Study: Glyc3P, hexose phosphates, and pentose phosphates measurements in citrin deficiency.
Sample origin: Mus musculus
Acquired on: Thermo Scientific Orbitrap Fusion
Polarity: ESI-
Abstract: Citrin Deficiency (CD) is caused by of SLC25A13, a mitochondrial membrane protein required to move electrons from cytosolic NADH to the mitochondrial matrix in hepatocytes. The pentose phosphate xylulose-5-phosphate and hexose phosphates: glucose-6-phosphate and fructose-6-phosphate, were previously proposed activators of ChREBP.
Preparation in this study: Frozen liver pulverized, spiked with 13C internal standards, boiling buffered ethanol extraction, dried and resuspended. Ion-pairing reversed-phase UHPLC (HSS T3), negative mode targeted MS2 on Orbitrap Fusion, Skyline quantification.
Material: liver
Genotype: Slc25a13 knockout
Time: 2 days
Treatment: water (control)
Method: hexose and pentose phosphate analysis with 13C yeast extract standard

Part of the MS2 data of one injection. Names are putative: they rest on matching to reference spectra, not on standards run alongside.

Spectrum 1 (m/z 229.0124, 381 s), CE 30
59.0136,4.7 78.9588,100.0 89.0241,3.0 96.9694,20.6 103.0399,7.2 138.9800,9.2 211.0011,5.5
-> Marker ions: 96.9694 dihydrogen phosphate, 78.9588 metaphosphate. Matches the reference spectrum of Ribose-5-phosphate. Formula C5H11O8P, ion [M-H]-, structure O=CC(O)C(O)C(O)COP(=O)(O)O. Could also be Ribulose 5-phosphate (O=C(CO)C(O)C(O)COP(=O)(O)O).

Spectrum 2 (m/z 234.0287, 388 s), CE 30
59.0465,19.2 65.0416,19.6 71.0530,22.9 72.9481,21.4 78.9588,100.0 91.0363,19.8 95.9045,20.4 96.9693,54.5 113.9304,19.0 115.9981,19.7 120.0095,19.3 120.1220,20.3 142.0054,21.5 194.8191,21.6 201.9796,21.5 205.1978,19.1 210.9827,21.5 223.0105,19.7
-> No confident match or formula.

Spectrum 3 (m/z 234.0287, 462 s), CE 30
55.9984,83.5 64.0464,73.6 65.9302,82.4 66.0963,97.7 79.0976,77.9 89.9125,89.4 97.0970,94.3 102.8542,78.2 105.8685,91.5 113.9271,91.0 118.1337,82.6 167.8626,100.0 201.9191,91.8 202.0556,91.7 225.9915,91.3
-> No annotation.
